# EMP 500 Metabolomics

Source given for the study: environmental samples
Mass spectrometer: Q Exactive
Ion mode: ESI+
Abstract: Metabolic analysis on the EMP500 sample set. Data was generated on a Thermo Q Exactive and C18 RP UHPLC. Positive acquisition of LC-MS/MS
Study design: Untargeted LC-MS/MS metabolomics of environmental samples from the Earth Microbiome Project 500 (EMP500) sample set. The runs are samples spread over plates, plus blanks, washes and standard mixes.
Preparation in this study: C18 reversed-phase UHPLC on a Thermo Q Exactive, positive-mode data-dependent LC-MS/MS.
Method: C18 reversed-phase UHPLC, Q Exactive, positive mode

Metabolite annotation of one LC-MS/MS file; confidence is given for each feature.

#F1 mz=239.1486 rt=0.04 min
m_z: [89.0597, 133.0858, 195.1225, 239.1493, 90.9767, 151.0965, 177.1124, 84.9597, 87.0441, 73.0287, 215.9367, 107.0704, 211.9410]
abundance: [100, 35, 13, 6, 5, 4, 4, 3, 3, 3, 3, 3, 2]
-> The ion is C10H23O6+. Likely class: Organooxygen compounds. Possibly formed in the source. Estimated probability 1.00.
Fragment ions: 239.1493 = C10H23O6+ (precursor) | 195.1225 = C8H19O5+ loss of C2H4O | 177.1124 = C8H17O4+ loss of C2H6O2 | 151.0965 = C6H15O4+ loss of C4H8O2 | 133.0858 = C6H13O3+ | 89.0597 = C4H9O2+

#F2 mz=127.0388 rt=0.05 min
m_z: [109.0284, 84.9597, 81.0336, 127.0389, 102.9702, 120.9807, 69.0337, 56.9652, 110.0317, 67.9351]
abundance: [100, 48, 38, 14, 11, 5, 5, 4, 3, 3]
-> The ion is C6H7O3+. Estimated probability 1.00.
Fragment ions: 127.0389 = C6H7O3+ (precursor) | 109.0284 = C6H5O2+ loss of H2O | 81.0336 = C5H5O+ loss of CH2O2 | 69.0337 = C4H5O+ loss of C2H2O2

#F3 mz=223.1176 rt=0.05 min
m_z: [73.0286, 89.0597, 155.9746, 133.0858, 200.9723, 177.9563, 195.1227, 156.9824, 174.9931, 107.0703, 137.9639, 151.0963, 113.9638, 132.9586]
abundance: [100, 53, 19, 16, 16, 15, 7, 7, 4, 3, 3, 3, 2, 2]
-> Likely formula C9H18O6 ([M+H]+, ion C9H19O6+). Likely class: Carboxylic acids and derivatives. Estimated probability 0.93.
Ranked candidates for C9H18O6 [M+H]+: 62% 2-[2-[2-(2-hydroxyethoxy)ethoxy]ethoxy]ethyl formate, O=COCCOCCOCCOCCO | 38% not listed
Fragment ions: 195.1227 = C8H19O5+ loss of CO | 133.0858 = C6H13O3+ loss of C3H6O3 | 89.0597 = C4H9O2+ | 73.0286 = C3H5O2+

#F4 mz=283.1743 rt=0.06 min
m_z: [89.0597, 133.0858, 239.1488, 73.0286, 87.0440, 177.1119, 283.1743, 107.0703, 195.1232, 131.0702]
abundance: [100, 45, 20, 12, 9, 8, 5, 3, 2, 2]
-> [M+H]+ of Hexaethylene glycol (C12H26O7); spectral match. OCCOCCOCCOCCOCCOCCO. Compound class: Organic oxygen compounds / Organooxygen compounds.
Fragment ions: 283.1743 = C12H27O7+ (precursor) | 239.1488 = C10H23O6+ loss of C2H4O | 195.1232 = C8H19O5+ (piece *OCCOCCOCCOCCO) | 177.1119 = C8H17O4+ (piece *CCOCCOCCOCCO) | 133.0858 = C6H13O3+ (piece *CCOCCOCCO) | 89.0597 = C4H9O2+ (piece *CCOCCO) | 87.0440 = C4H7O2+

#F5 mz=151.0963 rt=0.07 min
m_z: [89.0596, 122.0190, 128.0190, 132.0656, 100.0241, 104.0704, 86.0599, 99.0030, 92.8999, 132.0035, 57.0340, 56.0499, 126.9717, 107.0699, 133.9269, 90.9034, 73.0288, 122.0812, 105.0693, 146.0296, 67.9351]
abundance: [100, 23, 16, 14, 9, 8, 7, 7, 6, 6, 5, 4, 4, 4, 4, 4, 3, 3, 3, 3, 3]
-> Likely formula C6H14O4 ([M+H]+, ion C6H15O4+). Estimated probability 0.96.
Ranked candidates for C6H14O4 [M+H]+: 56% Triethylene glycol, OCCOCCOCCO | 44% not listed
Fragment ions: 89.0596 = C4H9O2+ loss of C2H6O2 | 57.0340 = C3H5O+ loss of C3H10O3

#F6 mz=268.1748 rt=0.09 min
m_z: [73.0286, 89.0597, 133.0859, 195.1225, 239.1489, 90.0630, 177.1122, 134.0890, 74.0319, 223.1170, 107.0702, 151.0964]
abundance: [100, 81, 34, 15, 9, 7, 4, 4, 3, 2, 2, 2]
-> Likely formula C11H22O6 ([M+NH4]+, ion C11H26NO6+). Estimated probability 0.99.
Ranked candidates for C11H22O6 [M+NH4]+: 10% CCOCCOCCOCCOCCOC=O (in silico) | 9% 3-[2-[2-[2-(2-hydroxyethoxy)ethoxy]ethoxy]ethoxy]propanal, O=CCCOCCOCCOCCOCCO | 4% 2-[2-[2-[2-(oxiran-2-ylmethoxy)ethoxy]ethoxy]ethoxy]ethanol, OCCOCCOCCOCCOCC1CO1 | 77% not listed
Fragment ions: 239.1489 = C10H23O6+ loss of CH3N | 195.1225 = C8H19O5+ loss of C3H7NO | 177.1122 = C8H17O4+ loss of C3H9NO2 | 133.0859 = C6H13O3+ | 89.0597 = C4H9O2+ | 73.0286 = C3H5O2+

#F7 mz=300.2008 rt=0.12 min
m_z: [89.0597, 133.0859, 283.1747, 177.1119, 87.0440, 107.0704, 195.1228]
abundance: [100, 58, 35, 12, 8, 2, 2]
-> [M+NH4]+ of C12H26O7: Hexaethylene glycol, OCCOCCOCCOCCOCCOCCO. Likely class: Organooxygen compounds. Estimated probability 0.95.
Ranked candidates for C12H26O7 [M+NH4]+: 95% Hexaethylene glycol, OCCOCCOCCOCCOCCOCCO | 5% not listed
Fragment ions: 283.1747 = C12H27O7+ loss of NH3 | 133.0859 = C6H13O3+ (piece *CCOCCOCCO) | 89.0597 = C4H9O2+ (piece *CCOCCO) | 87.0440 = C4H7O2+

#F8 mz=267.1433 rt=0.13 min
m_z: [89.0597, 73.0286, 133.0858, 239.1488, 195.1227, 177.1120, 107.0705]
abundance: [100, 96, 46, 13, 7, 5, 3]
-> Likely formula C11H22O7 ([M+H]+, ion C11H23O7+). Likely class: Carboxylic acids and derivatives. Estimated probability 0.99.
Ranked candidates for C11H22O7 [M+H]+: 22% O=COCCOCCOCCOCCOCCO (in silico) | 78% not listed
Fragment ions: 239.1488 = C10H23O6+ loss of CO | 195.1227 = C8H19O5+ loss of C3H4O2 | 177.1120 = C8H17O4+ loss of C3H6O3 | 133.0858 = C6H13O3+ | 89.0597 = C4H9O2+ | 73.0286 = C3H5O2+

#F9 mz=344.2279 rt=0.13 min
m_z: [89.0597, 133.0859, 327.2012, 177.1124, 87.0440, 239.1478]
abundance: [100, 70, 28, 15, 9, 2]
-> [M+NH4]+ of C14H30O8: heptaethylene glycol, OCCOCCOCCOCCOCCOCCOCCO. Likely class: Organooxygen compounds. Estimated probability 0.96.
Ranked candidates for C14H30O8 [M+NH4]+: 96% heptaethylene glycol, OCCOCCOCCOCCOCCOCCOCCO | 4% not listed
Fragment ions: 327.2012 = C14H31O8+ loss of NH3 | 177.1124 = C8H17O4+ (piece *CCOCCOCCOCCO) | 133.0859 = C6H13O3+ (piece *CCOCCOCCO) | 89.0597 = C4H9O2+ (piece *CCOCCO) | 87.0440 = C4H7O2+

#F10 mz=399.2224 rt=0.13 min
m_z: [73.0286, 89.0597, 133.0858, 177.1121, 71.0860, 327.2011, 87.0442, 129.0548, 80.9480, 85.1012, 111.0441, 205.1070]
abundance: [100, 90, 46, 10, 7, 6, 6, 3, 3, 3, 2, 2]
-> Likely formula C17H34O10 ([M+H]+, ion C17H35O10+). Estimated probability 0.93.
Ranked candidates for C17H34O10 [M+H]+: 17% O=COCCOCCOCCOCCOCCOCCOCCOCCO (in silico) | 15% O=C(O)CCOCCOCCOCCOCCOCCOCCOCCO | 68% not listed
Fragment ions: 327.2011 = C14H31O8+ loss of C3H4O2 | 177.1121 = C8H17O4+ | 133.0858 = C6H13O3+ | 89.0597 = C4H9O2+ | 87.0442 = C4H7O2+ | 73.0286 = C3H5O2+ | 71.0860 = C5H11+

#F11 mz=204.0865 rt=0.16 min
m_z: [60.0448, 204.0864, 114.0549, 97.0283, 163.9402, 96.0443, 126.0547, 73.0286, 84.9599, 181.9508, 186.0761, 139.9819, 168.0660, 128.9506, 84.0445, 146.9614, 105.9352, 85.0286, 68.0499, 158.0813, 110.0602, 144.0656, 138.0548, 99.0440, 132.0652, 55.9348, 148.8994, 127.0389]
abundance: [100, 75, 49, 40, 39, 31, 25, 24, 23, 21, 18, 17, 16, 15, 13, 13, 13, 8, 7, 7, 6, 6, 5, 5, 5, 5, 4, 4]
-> The ion is C8H14NO5+. Estimated probability 0.99.
Ranked candidates: 7% CC(=O)NC1C(O)C(O)OC(CO)C1O as [M+H-H2O]+ | 6% CC(=O)NC1C(O)C2COC(O2)C1O as [M+H]+ | 87% not listed
Fragment ions: 204.0864 = C8H14NO5+ (precursor) | 186.0761 = C8H12NO4+ loss of H2O | 168.0660 = C8H10NO3+ loss of 2 H2O | 158.0813 = C7H12NO3+ loss of CH2O2 | 144.0656 = C6H10NO3+ loss of C2H4O2 | 138.0548 = C7H8NO2+ loss of CH6O3 | 132.0652 = C5H10NO3+ loss of C3H4O2 | 127.0389 = C6H7O3+ loss of C2H7NO2 | 126.0547 = C6H8NO2+ loss of C2H6O3 | 114.0549 = C5H8NO2+ loss of C3H6O3 | 110.0602 = C6H8NO+ loss of C2H6O4 | 99.0440 = C5H7O2+ | 97.0283 = C5H5O2+ | 96.0443 = C5H6NO+ | 85.0286 = C4H5O2+ | 84.0445 = C4H6NO+ | 73.0286 = C3H5O2+ | 68.0499 = C4H6N+ | 60.0448 = C2H6NO+

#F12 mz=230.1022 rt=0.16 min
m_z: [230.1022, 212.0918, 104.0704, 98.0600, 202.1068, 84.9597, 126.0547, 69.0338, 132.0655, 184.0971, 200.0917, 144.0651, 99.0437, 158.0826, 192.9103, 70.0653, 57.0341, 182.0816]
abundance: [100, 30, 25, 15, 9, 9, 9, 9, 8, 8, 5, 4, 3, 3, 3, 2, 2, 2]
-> The ion is C10H16NO5+. Estimated probability 0.99.
Fragment ions: 230.1022 = C10H16NO5+ (precursor) | 212.0918 = C10H14NO4+ loss of H2O | 202.1068 = C9H16NO4+ loss of CO | 200.0917 = C9H14NO4+ loss of CH2O | 184.0971 = C9H14NO3+ loss of CH2O2 | 182.0816 = C9H12NO3+ loss of CH4O2 | 144.0651 = C6H10NO3+ loss of C4H6O2 | 132.0655 = C5H10NO3+ loss of C5H6O2 | 126.0547 = C6H8NO2+ | 104.0704 = C4H10NO2+ | 99.0437 = C5H7O2+ | 98.0600 = C5H8NO+ | 70.0653 = C4H8N+ | 69.0338 = C4H5O+ | 57.0341 = C3H5O+

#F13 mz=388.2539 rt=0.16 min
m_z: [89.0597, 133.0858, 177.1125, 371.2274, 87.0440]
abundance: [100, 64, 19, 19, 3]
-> [M+NH4]+ of C16H34O9: Octaethylene glycol, OCCOCCOCCOCCOCCOCCOCCOCCO. Likely class: Organooxygen compounds. Estimated probability 0.91.
Ranked candidates for C16H34O9 [M+NH4]+: 91% Octaethylene glycol, OCCOCCOCCOCCOCCOCCOCCOCCO | 9% not listed
Fragment ions: 371.2274 = C16H35O9+ loss of NH3 | 177.1125 = C8H17O4+ (piece *CCOCCOCCOCCO) | 133.0858 = C6H13O3+ (piece *CCOCCOCCO) | 89.0597 = C4H9O2+ (piece *CCOCCO)

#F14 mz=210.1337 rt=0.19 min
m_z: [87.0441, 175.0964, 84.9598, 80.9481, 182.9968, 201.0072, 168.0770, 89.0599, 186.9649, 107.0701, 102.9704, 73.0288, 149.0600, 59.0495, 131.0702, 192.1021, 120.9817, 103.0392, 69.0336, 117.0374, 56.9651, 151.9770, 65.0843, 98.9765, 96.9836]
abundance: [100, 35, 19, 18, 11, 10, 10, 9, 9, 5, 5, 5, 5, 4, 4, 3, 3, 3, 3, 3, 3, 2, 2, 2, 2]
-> Likely formula C8H16O5 ([M+NH4]+, ion C8H20NO5+). Estimated probability 0.98.
Ranked candidates for C8H16O5 [M+NH4]+: 9% 2-[2-[2-(2-hydroxyethoxy)ethoxy]ethoxy]acetaldehyde, O=CCOCCOCCOCCO | 9% 2-(2-hydroxyethoxy)ethyl 4-hydroxybutanoate, O=C(CCCO)OCCOCCO | 82% not listed
Fragment ions: 175.0964 = C8H15O4+ loss of H2O + NH3 | 107.0701 = C4H11O3+ | 89.0599 = C4H9O2+ | 87.0441 = C4H7O2+ | 73.0288 = C3H5O2+

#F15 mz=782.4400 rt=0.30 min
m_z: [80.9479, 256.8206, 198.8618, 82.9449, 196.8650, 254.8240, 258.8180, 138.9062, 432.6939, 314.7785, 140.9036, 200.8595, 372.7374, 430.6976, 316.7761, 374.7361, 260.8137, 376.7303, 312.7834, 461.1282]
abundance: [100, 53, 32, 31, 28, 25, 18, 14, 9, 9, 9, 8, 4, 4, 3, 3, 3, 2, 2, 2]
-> No annotation.

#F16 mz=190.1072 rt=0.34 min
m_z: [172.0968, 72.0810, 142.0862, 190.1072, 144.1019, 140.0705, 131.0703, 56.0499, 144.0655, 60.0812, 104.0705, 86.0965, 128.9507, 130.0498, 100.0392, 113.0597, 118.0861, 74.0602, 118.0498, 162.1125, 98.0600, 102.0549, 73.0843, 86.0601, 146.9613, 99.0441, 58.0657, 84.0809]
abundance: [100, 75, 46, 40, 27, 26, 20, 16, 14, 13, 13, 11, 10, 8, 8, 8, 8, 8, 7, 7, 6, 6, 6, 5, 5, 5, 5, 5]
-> The ion is C8H16NO4+. Estimated probability 1.00.
Fragment ions: 190.1072 = C8H16NO4+ (precursor) | 172.0968 = C8H14NO3+ loss of H2O | 162.1125 = C7H16NO3+ loss of CO | 144.1019 = C7H14NO2+ loss of CH2O2 | 144.0655 = C6H10NO3+ loss of C2H6O | 142.0862 = C7H12NO2+ loss of CH4O2 | 140.0705 = C7H10NO2+ loss of CH6O2 | 131.0703 = C6H11O3+ loss of C2H5NO | 130.0498 = C5H8NO3+ loss of C3H8O | 118.0861 = C5H12NO2+ loss of C3H4O2 | 118.0498 = C4H8NO3+ loss of C4H8O | 113.0597 = C6H9O2+ loss of C2H7NO2 | 104.0705 = C4H10NO2+ loss of C4H6O2 | 102.0549 = C4H8NO2+ loss of C4H8O2 | 100.0392 = C4H6NO2+ loss of C4H10O2 | 99.0441 = C5H7O2+ loss of C3H9NO2 | 98.0600 = C5H8NO+ loss of C3H8O3 | 86.0965 = C5H12N+ | 86.0601 = C4H8NO+ | 84.0809 = C5H10N+ | 74.0602 = C3H8NO+ | 72.0810 = C4H10N+ | 60.0812 = C3H10N+ | 58.0657 = C3H8N+ | 56.0499 = C3H6N+

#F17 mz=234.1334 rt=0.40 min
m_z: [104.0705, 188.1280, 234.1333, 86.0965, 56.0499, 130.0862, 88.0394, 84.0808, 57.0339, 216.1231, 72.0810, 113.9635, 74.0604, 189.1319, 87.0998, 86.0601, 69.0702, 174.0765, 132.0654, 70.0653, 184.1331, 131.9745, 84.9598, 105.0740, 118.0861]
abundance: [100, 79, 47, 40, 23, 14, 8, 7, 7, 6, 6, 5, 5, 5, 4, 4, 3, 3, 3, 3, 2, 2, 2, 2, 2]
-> Likely formula C10H19NO5 ([M+H]+, ion C10H20NO5+). Likely class: Carboxylic acids and derivatives. Estimated probability 0.94.
Ranked candidates for C10H19NO5 [M+H]+: 48% CC(C)CC(NC(C(=O)O)C(C)O)C(=O)O | 52% not listed
Fragment ions: 234.1333 = C10H20NO5+ (precursor) | 216.1231 = C10H18NO4+ loss of H2O | 188.1280 = C9H18NO3+ loss of CH2O2 | 130.0862 = C6H12NO2+ | 104.0705 = C4H10NO2+ | 88.0394 = C3H6NO2+ | 86.0965 = C5H12N+ | 84.0808 = C5H10N+ | 74.0604 = C3H8NO+ | 72.0810 = C4H10N+ | 57.0339 = C3H5O+ | 56.0499 = C3H6N+

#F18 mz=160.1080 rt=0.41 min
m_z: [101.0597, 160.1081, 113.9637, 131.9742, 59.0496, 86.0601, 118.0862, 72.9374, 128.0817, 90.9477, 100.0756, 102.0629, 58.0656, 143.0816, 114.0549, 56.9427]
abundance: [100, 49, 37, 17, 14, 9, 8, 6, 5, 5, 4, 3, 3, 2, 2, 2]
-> Likely formula C6H13N3O2 ([M+H]+, ion C6H14N3O2+). Likely class: Carboxylic acids and derivatives. Estimated probability 1.00.
Ranked candidates for C6H13N3O2 [M+H]+: 36% Guanidinobutyric acid methyl ester, COC(=O)CCCNC(=N)N | 64% not listed
Fragment ions: 160.1081 = C6H14N3O2+ (precursor) | 128.0817 = C5H10N3O+ loss of CH4O | 118.0862 = C5H12NO2+ loss of CH2N2 | 101.0597 = C5H9O2+ loss of CH5N3 | 86.0601 = C4H8NO+ loss of C2H6N2O | 59.0496 = C3H7O+

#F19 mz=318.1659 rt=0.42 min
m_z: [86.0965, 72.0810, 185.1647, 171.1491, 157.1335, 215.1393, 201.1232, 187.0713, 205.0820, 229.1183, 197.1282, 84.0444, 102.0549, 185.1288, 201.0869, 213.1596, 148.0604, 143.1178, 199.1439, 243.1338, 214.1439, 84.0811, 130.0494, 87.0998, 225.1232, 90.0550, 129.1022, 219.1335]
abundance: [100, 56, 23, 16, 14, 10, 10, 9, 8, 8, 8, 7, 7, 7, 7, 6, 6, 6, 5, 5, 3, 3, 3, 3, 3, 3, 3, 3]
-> Likely formula C13H23N3O6 ([M+H]+, ion C13H24N3O6+). Estimated probability 0.97.
Ranked candidates for C13H23N3O6 [M+H]+: 9% Ala-Val-Glu, CC(N)C(=O)NC(C(=O)NC(CCC(=O)O)C(=O)O)C(C)C | 7% Val-Ala-Glu, CC(NC(=O)C(N)C(C)C)C(=O)NC(CCC(=O)O)C(=O)O | 3% Gly-Ile-Glu, CCC(C)C(NC(=O)CN)C(=O)NC(CCC(=O)O)C(=O)O | 81% not listed
Fragment ions: 243.1338 = C11H19N2O4+ loss of C2H5NO2 | 229.1183 = C10H17N2O4+ loss of C3H7NO2 | 215.1393 = C10H19N2O3+ | 213.1596 = C11H21N2O2+ | 205.0820 = C7H13N2O5+ | 201.1232 = C9H17N2O3+ | 201.0869 = C8H13N2O4+ | 199.1439 = C10H19N2O2+ | 197.1282 = C10H17N2O2+ | 187.0713 = C7H11N2O4+ | 185.1647 = C10H21N2O+ | 185.1288 = C9H17N2O2+ | 171.1491 = C9H19N2O+ | 157.1335 = C8H17N2O+ | 148.0604 = C5H10NO4+ | 143.1178 = C7H15N2O+ | 102.0549 = C4H8NO2+ | 86.0965 = C5H12N+ | 84.0444 = C4H6NO+ | 72.0810 = C4H10N+

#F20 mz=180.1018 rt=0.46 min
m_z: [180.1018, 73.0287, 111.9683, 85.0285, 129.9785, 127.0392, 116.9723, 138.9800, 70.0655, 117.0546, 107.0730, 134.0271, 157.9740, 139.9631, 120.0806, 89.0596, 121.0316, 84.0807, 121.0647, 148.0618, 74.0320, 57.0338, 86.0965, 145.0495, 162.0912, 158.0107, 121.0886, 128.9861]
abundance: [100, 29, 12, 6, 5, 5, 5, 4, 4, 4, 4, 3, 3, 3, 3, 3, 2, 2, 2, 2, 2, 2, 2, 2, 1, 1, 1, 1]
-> The ion is C10H14NO2+. Estimated probability 0.91.
Fragment ions: 180.1018 = C10H14NO2+ (precursor) | 121.0647 = C8H9O+ loss of C2H5NO | 120.0806 = C8H10N+ loss of C2H4O2 | 107.0730 = C7H9N+• | 85.0285 = C4H5O2+ loss of C6H9N | 84.0807 = C5H10N+ loss of C5H4O2 | 73.0287 = C3H5O2+ | 70.0655 = C4H8N+ | 57.0338 = C3H5O+

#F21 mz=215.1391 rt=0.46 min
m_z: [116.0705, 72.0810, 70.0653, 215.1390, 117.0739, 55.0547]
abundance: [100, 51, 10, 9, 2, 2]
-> Level 2: Valylproline | C10H18N2O3 | [M+H]+ | CC(C)C(N)C(=O)N1CCCC1C(=O)O. Class: Organic acids and derivatives / Carboxylic acids and derivatives.
Fragment ions: 215.1390 = C10H19N2O3+ (precursor) | 116.0705 = C5H10NO2+ (piece *N1CCCC1C(=O)O) | 72.0810 = C4H10N+ valine immonium | 70.0653 = C4H8N+ pyrrolinium (proline/pyrrolidine immonium) | 55.0547 = C4H7+

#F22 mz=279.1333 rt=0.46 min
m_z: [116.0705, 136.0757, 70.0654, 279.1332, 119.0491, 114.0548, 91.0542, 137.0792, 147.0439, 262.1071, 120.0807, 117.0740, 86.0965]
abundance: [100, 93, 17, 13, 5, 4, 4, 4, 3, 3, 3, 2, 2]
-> C14H18N2O4, seen as [M+H]+. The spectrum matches tyrosyl-proline, NC(Cc1ccc(O)cc1)C(=O)N1CCCC1C(=O)O (MSI level 2). Compound class: Carboxylic acids and derivatives.
Fragment ions: 279.1332 = C14H19N2O4+ (precursor) | 262.1071 = C14H16NO4+ loss of NH3 | 147.0439 = C9H7O2+ | 136.0757 = C8H10NO+ tyrosine immonium | 120.0807 = C8H10N+ phenylalanine immonium | 119.0491 = C8H7O+ | 116.0705 = C5H10NO2+ (piece *N1CCCC1C(=O)O) | 114.0548 = C5H8NO2+ (piece *N1CCCC1C(=O)O) | 91.0542 = C7H7+ benzyl/tropylium | 86.0965 = C5H12N+ | 70.0654 = C4H8N+ pyrrolinium (proline/pyrrolidine immonium)
